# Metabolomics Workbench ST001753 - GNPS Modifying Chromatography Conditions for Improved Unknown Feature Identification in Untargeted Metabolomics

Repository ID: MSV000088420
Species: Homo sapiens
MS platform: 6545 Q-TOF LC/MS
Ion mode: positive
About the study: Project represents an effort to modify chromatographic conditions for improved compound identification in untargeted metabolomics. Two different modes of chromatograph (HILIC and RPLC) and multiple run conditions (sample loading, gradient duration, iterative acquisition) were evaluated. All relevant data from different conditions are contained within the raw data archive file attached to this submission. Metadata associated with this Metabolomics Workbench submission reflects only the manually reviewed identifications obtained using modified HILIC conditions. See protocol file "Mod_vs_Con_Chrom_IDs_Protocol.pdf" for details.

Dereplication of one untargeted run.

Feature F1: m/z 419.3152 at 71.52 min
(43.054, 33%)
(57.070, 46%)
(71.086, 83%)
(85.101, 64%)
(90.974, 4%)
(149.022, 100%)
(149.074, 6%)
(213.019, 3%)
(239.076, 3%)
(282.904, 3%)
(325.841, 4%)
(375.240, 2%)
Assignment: Neutral formula C26H42O4 ([M+H]+); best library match Bis(3,5,5-trimethylhexyl) phthalate, SMILES C(CC(C)CC(C)(C)C)OC(=O)c1ccccc1C(=O)OCCC(C)CC(C)(C)C. Stereochemistry is not determined.
Peak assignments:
43.054 C3H7+
57.070 C4H9+
71.086 C5H11+
85.101 C6H13+
149.022 C8H5O3+

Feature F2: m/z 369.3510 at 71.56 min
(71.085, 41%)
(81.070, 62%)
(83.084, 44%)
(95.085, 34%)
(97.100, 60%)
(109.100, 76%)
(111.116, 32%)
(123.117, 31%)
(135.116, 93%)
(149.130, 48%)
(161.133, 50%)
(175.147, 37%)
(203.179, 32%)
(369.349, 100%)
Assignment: Composition C27H45+; not identified further. Likely class: Steroids and steroid derivatives.
Peak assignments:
71.085 C5H11+
81.070 C6H9+
95.085 C7H11+
109.100 C8H13+
111.116 C8H15+
123.117 C9H15+
135.116 C10H15+
161.133 C12H17+
175.147 C13H19+
203.179 C15H23+
369.349 C27H45+ (precursor)

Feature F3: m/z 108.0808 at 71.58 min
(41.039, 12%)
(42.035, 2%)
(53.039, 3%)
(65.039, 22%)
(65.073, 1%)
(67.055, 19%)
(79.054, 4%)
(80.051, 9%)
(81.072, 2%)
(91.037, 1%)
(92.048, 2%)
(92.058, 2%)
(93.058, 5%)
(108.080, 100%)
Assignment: [M+H]+ of C7H9N. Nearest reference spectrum 2,6-Dimethylpyridine, Cc1cccc(C)n1; the fit is partial, so an isomer is as likely.
Peak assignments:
41.039 C3H5+
42.035 C2H4N+
65.039 C5H5+
67.055 C5H7+
79.054 C6H7+
93.058 C6H7N+•
108.080 C7H10N+ (precursor)

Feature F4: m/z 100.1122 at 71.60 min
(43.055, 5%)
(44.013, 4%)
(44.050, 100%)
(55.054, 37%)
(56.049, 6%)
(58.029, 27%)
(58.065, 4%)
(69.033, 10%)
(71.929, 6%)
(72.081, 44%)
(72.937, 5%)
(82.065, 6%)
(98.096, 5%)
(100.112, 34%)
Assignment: C6H14N+; most likely C6H13N as [M+H]+. No structure assigned.
Ranked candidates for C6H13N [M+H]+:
CC1CCCCN1 (13%)
Cyclohexylamine, NC1CCCCC1 (6%)
2,5-dimethylpyrrolidine, CC1CCC(C)N1 (3%)
not listed (78%)
Peak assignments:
44.050 C2H6N+
55.054 C4H7+
56.049 C3H6N+
58.065 C3H8N+
72.081 C4H10N+
100.112 C6H14N+ (precursor)

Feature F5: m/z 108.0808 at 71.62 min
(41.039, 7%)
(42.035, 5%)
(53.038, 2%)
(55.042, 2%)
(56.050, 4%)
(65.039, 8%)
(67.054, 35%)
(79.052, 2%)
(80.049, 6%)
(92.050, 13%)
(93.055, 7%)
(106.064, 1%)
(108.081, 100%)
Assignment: [M+H]+ of 2,6-Dimethylpyridine (C7H9N); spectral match. Cc1cccc(C)n1. Compound class: Pyridines and derivatives.
Peak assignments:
41.039 C3H5+
65.039 C5H5+
67.054 C5H7+
80.049 C5H6N+
92.050 C6H6N+
108.081 C7H10N+ (precursor)

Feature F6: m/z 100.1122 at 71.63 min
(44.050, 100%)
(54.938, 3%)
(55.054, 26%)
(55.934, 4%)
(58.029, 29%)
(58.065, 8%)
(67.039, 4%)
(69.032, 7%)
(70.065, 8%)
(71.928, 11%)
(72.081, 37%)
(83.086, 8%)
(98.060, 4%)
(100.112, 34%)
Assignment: C6H14N+; most likely C6H13N as [M+H]+. No structure assigned.
Ranked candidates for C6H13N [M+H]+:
CC1CCCCN1 (13%)
Cyclohexylamine, NC1CCCCC1 (6%)
2,5-dimethylpyrrolidine, CC1CCC(C)N1 (3%)
not listed (78%)
Peak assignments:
44.050 C2H6N+
55.054 C4H7+
58.065 C3H8N+
70.065 C4H8N+
72.081 C4H10N+
83.086 C6H11+
100.112 C6H14N+ (precursor)

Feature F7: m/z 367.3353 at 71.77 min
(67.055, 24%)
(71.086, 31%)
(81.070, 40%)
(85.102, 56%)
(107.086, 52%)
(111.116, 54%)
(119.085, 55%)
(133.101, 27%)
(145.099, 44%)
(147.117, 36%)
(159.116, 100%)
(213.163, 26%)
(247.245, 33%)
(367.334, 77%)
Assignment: Composition C27H43+; not identified further. Likely class: Steroids and steroid derivatives.
Ranked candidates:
CC(C)CCCC(C)C1CCC2C3C=CC4=CC=CCC4(C)C3CCC12C as [M+H]+ (8%)
22R-hydroxycholesterol (LMST01010086), CC(C)CCC(O)C(C)C1CCC2C3CC=C4CC(O)CCC4(C)C3CCC12C as [M+H-2H2O]+ (7%)
4beta-hydroxy-cholesterol (LMST01010014), CC(C)CCCC(C)C1CCC2C3CC=C4C(O)C(O)CCC4(C)C3CCC12C as [M+H-2H2O]+ (7%)
CC(C)CCCC(C)C1CCC2C3CC(O)C4=CC(O)CCC4(C)C3CCC12C as [M+H-2H2O]+ (3%)
20S-Hydroxycholesterol, CC(C)CCCC(C)(O)C1CCC2C3CC=C4CC(O)CCC4(C)C3CCC21C as [M+H-2H2O]+ (3%)
not listed (72%)
Peak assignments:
71.086 C5H11+
81.070 C6H9+
85.102 C6H13+
107.086 C8H11+
111.116 C8H15+
119.085 C9H11+
133.101 C10H13+
147.117 C11H15+
159.116 C12H15+
213.163 C16H21+
367.334 C27H43+ (precursor)

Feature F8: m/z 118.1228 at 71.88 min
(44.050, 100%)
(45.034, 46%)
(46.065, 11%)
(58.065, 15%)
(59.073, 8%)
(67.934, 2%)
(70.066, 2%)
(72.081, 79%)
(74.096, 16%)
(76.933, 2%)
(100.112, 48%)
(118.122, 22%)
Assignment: [M+H]+, C6H15NO, CCN(CC)CCO, N,N-Diethylethanolamine [level 2]. (Organic nitrogen compounds / Organonitrogen compounds).
Peak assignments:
44.050 C2H6N+
45.034 C2H5O+
46.065 C2H8N+
58.065 C3H8N+
70.066 C4H8N+
72.081 C4H10N+
74.096 C4H12N+
100.112 C6H14N+
118.122 C6H16NO+ (precursor)

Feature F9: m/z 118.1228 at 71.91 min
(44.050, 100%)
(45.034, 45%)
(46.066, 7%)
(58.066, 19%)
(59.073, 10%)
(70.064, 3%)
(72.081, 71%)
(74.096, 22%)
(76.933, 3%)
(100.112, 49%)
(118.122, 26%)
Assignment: Level 2: N,N-Diethylethanolamine | C6H15NO | [M+H]+ | C(O)CN(CC)CC. Belongs to Organic nitrogen compounds > Organonitrogen compounds.
Peak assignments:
44.050 C2H6N+
45.034 C2H5O+
46.066 C2H8N+
58.066 C3H8N+
70.064 C4H8N+
72.081 C4H10N+
74.096 C4H12N+
100.112 C6H14N+
118.122 C6H16NO+ (precursor)

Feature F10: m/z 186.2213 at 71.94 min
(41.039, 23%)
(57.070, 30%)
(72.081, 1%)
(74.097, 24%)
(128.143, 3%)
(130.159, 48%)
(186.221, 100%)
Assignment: [M+H]+, C12H27N, CCCCN(CCCC)CCCC, Tributylamine [level 2].
Peak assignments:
57.070 C4H9+ (piece *CCCC)
72.081 C4H10N+
74.097 C4H12N+
128.143 C8H18N+ (piece *N(CCCC)CCCC)
130.159 C8H20N+ (piece *N(CCCC)CCCC)
186.221 C12H28N+ (precursor)

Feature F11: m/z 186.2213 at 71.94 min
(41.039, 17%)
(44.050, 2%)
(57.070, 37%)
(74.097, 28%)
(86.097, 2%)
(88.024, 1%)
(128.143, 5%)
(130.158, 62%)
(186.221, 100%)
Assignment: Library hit: Tributylamine; C12H27N; [M+H]+; CCCCN(CCCC)CCCC.
Peak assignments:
57.070 C4H9+ (piece *CCCC)
74.097 C4H12N+
128.143 C8H18N+ (piece *N(CCCC)CCCC)
130.158 C8H20N+ (piece *N(CCCC)CCCC)
186.221 C12H28N+ (precursor)

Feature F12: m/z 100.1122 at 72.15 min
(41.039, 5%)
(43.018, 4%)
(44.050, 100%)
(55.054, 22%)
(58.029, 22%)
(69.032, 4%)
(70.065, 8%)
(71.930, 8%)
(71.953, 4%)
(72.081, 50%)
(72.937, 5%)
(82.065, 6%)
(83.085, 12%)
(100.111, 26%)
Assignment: C6H14N+; most likely C6H13N as [M+H]+. No structure assigned.
Ranked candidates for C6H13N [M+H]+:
CC1CCCCN1 (13%)
Cyclohexylamine, NC1CCCCC1 (6%)
2,5-dimethylpyrrolidine, CC1CCC(C)N1 (3%)
not listed (78%)
Peak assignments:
41.039 C3H5+
44.050 C2H6N+
55.054 C4H7+
70.065 C4H8N+
72.081 C4H10N+
83.085 C6H11+
100.111 C6H14N+ (precursor)

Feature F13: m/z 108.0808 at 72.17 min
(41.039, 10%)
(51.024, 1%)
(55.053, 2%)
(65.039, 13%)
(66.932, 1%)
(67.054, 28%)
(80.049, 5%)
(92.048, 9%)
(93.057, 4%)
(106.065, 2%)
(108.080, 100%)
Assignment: C7H9N, seen as [M+H]+. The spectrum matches 2,6-Dimethylpyridine, Cc1cccc(C)n1 (MSI level 2). Compound class: Organoheterocyclic compounds / Pyridines and derivatives.
Peak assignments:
41.039 C3H5+
65.039 C5H5+
67.054 C5H7+
80.049 C5H6N+
92.048 C6H6N+
93.057 C6H7N+•
108.080 C7H10N+ (precursor)

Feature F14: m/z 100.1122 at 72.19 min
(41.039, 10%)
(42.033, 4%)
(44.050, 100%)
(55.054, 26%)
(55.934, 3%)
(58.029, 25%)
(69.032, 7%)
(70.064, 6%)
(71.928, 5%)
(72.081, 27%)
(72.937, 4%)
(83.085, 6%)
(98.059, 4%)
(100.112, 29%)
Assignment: C6H14N+; most likely C6H13N as [M+H]+. No structure assigned.
Ranked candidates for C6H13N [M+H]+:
CC1CCCCN1 (13%)
Cyclohexylamine, NC1CCCCC1 (6%)
2,5-dimethylpyrrolidine, CC1CCC(C)N1 (3%)
not listed (78%)
Peak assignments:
41.039 C3H5+
42.033 C2H4N+
44.050 C2H6N+
55.054 C4H7+
72.081 C4H10N+
83.085 C6H11+
100.112 C6H14N+ (precursor)

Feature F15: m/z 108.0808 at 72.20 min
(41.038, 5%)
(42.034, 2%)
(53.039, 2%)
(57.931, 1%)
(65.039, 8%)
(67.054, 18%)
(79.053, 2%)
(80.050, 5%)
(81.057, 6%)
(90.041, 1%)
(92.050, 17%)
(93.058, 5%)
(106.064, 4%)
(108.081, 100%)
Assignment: 2,6-Dimethylpyridine, C7H9N, [M+H]+, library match (level 2). SMILES Cc1cccc(C)n1.
Peak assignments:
41.038 C3H5+
42.034 C2H4N+
65.039 C5H5+
67.054 C5H7+
92.050 C6H6N+
93.058 C6H7N+•
108.081 C7H10N+ (precursor)

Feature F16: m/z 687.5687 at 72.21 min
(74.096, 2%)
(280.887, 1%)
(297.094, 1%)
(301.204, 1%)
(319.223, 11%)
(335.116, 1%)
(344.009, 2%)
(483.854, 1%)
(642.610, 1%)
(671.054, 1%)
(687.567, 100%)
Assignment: Unknown.

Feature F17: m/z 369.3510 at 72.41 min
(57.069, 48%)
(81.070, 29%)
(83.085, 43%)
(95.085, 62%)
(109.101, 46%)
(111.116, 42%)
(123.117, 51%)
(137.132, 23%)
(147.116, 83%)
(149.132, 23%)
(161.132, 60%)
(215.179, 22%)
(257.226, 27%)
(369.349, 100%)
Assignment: Composition C27H45+; not identified further. Likely class: Steroids and steroid derivatives.
Peak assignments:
57.069 C4H9+
81.070 C6H9+
83.085 C6H11+
95.085 C7H11+
109.101 C8H13+
111.116 C8H15+
123.117 C9H15+
137.132 C10H17+
147.116 C11H15+
149.132 C11H17+
161.132 C12H17+
215.179 C16H23+
257.226 C19H29+
369.349 C27H45+ (precursor)

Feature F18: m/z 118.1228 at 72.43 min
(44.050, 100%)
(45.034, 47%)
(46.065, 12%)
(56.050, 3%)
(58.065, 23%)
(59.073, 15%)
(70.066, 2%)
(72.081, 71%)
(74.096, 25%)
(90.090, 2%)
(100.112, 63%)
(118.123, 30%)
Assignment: [M+H]+ of N,N-Diethylethanolamine (C6H15NO); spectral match. CCN(CC)CCO.
Peak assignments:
44.050 C2H6N+
45.034 C2H5O+
46.065 C2H8N+
56.050 C3H6N+
58.065 C3H8N+
70.066 C4H8N+
72.081 C4H10N+
74.096 C4H12N+
100.112 C6H14N+
118.123 C6H16NO+ (precursor)

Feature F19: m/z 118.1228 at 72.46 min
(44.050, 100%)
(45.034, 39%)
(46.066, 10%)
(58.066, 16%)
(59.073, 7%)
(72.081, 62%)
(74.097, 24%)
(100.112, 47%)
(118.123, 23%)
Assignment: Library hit: N,N-Diethylethanolamine; C6H15NO; [M+H]+; C(O)CN(CC)CC.
Peak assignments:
44.050 C2H6N+
45.034 C2H5O+
46.066 C2H8N+
58.066 C3H8N+
72.081 C4H10N+
74.097 C4H12N+
100.112 C6H14N+
118.123 C6H16NO+ (precursor)

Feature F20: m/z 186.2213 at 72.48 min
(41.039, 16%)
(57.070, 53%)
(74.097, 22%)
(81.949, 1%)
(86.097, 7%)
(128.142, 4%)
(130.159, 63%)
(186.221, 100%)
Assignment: Composition C12H28N+; not identified further.
Peak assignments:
41.039 C3H5+
57.070 C4H9+
74.097 C4H12N+
86.097 C5H12N+
130.159 C8H20N+
186.221 C12H28N+ (precursor)

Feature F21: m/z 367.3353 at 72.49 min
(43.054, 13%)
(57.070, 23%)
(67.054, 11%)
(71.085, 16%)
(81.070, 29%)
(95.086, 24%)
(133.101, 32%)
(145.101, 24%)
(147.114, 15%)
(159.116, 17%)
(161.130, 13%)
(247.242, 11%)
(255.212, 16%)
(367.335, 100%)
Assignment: Composition C27H43+; not identified further. Likely class: Steroids and steroid derivatives.
Ranked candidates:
7alpha-Hydroxycholesterol, CC(C)CCCC(C)C1CCC2C3C(O)C=C4CC(O)CCC4(C)C3CCC12C as [M+H-2H2O]+ (16%)
CC(C)CCCC(C)C1CCC2C3=CC=C4C=CCCC4(C)C3CCC21C as [M+H]+ (10%)
4beta-hydroxy-cholesterol (LMST01010014), CC(C)CCCC(C)C1CCC2C3CC=C4C(O)C(O)CCC4(C)C3CCC12C as [M+H-2H2O]+ (8%)
22R-hydroxycholesterol (LMST01010086), CC(C)CCC(O)C(C)C1CCC2C3CC=C4CC(O)CCC4(C)C3CCC12C as [M+H-2H2O]+ (7%)
5Alpha-Cholestan-3Beta-Ol-6-One, CC(C)CCCC(C)C1CCC2C3CC(=O)C4CC(O)CCC4(C)C3CCC12C as [M+H-2H2O]+ (4%)
not listed (55%)
Peak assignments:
43.054 C3H7+
57.070 C4H9+
67.054 C5H7+
71.085 C5H11+
81.070 C6H9+
95.086 C7H11+
133.101 C10H13+
145.101 C11H13+
159.116 C12H15+
247.242 C18H31+
255.212 C19H27+
367.335 C27H43+ (precursor)

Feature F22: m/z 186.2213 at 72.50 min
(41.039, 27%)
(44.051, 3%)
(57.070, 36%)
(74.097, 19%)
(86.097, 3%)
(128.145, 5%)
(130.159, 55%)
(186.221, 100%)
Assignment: Composition C12H28N+; not identified further. Likely class: Organonitrogen compounds.
Peak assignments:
41.039 C3H5+
57.070 C4H9+
74.097 C4H12N+
86.097 C5H12N+
130.159 C8H20N+
186.221 C12H28N+ (precursor)

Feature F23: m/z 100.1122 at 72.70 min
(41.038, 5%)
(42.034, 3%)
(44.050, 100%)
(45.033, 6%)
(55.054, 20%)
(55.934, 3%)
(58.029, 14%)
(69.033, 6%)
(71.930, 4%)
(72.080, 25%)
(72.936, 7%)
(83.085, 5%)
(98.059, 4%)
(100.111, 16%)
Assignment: C6H14N+; most likely C6H13N as [M+H]+. No structure assigned.
Ranked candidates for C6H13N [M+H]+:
CC1CCCCN1 (13%)
Cyclohexylamine, NC1CCCCC1 (6%)
2,5-dimethylpyrrolidine, CC1CCC(C)N1 (3%)
not listed (78%)
Peak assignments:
41.038 C3H5+
44.050 C2H6N+
55.054 C4H7+
72.080 C4H10N+
83.085 C6H11+
100.111 C6H14N+ (precursor)

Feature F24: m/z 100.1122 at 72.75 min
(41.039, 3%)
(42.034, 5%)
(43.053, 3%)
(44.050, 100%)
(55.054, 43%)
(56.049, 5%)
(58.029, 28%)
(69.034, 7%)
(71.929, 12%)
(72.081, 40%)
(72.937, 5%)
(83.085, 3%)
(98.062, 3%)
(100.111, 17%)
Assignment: C6H14N+; most likely C6H13N as [M+H]+. No structure assigned.
Ranked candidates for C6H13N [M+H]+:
CC1CCCCN1 (13%)
Cyclohexylamine, NC1CCCCC1 (6%)
2,5-dimethylpyrrolidine, CC1CCC(C)N1 (3%)
not listed (78%)
Peak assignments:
42.034 C2H4N+
44.050 C2H6N+
55.054 C4H7+
56.049 C3H6N+
72.081 C4H10N+
100.111 C6H14N+ (precursor)

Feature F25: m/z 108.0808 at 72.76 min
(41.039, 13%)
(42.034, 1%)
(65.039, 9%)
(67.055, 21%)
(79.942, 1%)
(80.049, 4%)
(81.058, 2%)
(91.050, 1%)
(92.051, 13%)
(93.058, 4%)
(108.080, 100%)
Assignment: Putatively 2,6-Dimethylpyridine (C7H9N, [M+H]+): Cc1cccc(C)n1. Class: Pyridines and derivatives.
Peak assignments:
41.039 C3H5+
42.034 C2H4N+
65.039 C5H5+
67.055 C5H7+
80.049 C5H6N+
93.058 C6H7N+•
108.080 C7H10N+ (precursor)

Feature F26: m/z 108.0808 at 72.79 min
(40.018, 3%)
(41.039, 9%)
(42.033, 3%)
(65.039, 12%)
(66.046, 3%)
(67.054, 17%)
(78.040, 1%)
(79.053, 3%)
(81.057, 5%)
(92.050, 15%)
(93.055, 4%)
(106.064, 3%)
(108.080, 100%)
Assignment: [M+H]+ of 2,6-Dimethylpyridine (C7H9N); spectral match. Cc1cccc(C)n1.
Peak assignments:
41.039 C3H5+
42.033 C2H4N+
65.039 C5H5+
67.054 C5H7+
79.053 C6H7+
108.080 C7H10N+ (precursor)

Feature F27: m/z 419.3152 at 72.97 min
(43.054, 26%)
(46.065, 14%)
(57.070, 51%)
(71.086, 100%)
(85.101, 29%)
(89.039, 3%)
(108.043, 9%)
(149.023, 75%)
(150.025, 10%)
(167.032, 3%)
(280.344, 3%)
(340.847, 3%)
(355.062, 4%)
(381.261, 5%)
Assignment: C26H42O4, seen as [M+H]+. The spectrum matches Bis(3,5,5-trimethylhexyl) phthalate, CC(CCOC(=O)c1ccccc1C(=O)OCCC(C)CC(C)(C)C)CC(C)(C)C (MSI level 2). No standard was run, so an isomer is possible.
Peak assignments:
43.054 C3H7+
57.070 C4H9+
71.086 C5H11+
85.101 C6H13+
149.023 C8H5O3+

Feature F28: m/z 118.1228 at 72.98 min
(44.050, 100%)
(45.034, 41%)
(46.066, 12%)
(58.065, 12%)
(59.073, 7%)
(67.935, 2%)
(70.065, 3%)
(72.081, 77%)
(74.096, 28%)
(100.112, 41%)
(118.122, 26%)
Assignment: N,N-Diethylethanolamine, C6H15NO, [M+H]+, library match (level 2). SMILES CCN(CC)CCO.
Peak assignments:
44.050 C2H6N+
45.034 C2H5O+
46.066 C2H8N+
58.065 C3H8N+
70.065 C4H8N+
72.081 C4H10N+
74.096 C4H12N+
100.112 C6H14N+
118.122 C6H16NO+ (precursor)

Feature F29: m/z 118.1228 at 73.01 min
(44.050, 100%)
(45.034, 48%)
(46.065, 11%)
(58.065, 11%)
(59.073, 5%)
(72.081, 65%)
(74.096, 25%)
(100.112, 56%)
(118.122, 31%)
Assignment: Level 2: N,N-Diethylethanolamine | C6H15NO | [M+H]+ | CCN(CC)CCO. Belongs to Organic nitrogen compounds / Organonitrogen compounds.
Peak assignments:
44.050 C2H6N+
45.034 C2H5O+
46.065 C2H8N+
58.065 C3H8N+
72.081 C4H10N+
74.096 C4H12N+
100.112 C6H14N+
118.122 C6H16NO+ (precursor)

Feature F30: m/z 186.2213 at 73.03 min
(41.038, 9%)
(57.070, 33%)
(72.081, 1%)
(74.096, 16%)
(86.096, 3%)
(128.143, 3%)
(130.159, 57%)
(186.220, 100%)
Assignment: Level 2: Tributylamine | C12H27N | [M+H]+ | CCCCN(CCCC)CCCC.
Peak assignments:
57.070 C4H9+ (piece *CCCC)
72.081 C4H10N+
74.096 C4H12N+
86.096 C5H12N+
128.143 C8H18N+ (piece *N(CCCC)CCCC)
130.159 C8H20N+ (piece *N(CCCC)CCCC)
186.220 C12H28N+ (precursor)

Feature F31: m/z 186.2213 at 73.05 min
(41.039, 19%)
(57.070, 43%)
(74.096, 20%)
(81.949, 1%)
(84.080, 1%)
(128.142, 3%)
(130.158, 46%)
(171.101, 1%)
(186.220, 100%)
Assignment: C12H27N, seen as [M+H]+. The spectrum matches Tributylamine, CCCCN(CCCC)CCCC (MSI level 2).
Peak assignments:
57.070 C4H9+ (piece *CCCC)
74.096 C4H12N+
130.158 C8H20N+ (piece *N(CCCC)CCCC)
186.220 C12H28N+ (precursor)

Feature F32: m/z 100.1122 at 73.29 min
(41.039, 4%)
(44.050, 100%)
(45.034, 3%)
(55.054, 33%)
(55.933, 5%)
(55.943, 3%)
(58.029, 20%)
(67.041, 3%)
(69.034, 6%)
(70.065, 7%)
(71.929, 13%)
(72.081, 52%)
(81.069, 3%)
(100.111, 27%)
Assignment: C6H14N+; most likely C6H13N as [M+H]+. No structure assigned.
Ranked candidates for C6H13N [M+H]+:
CC1CCCCN1 (13%)
Cyclohexylamine, NC1CCCCC1 (6%)
2,5-dimethylpyrrolidine, CC1CCC(C)N1 (3%)
not listed (78%)
Peak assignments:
44.050 C2H6N+
55.054 C4H7+
70.065 C4H8N+
72.081 C4H10N+
100.111 C6H14N+ (precursor)

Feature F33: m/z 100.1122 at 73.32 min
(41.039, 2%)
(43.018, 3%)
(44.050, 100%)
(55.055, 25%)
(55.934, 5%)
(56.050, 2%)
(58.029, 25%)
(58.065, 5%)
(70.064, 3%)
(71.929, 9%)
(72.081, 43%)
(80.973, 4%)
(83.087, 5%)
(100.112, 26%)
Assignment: C6H14N+; most likely C6H13N as [M+H]+. No structure assigned.
Ranked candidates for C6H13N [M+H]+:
CC1CCCCN1 (13%)
Cyclohexylamine, NC1CCCCC1 (6%)
2,5-dimethylpyrrolidine, CC1CCC(C)N1 (3%)
not listed (78%)
Peak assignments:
44.050 C2H6N+
55.055 C4H7+
58.065 C3H8N+
72.081 C4H10N+
100.112 C6H14N+ (precursor)
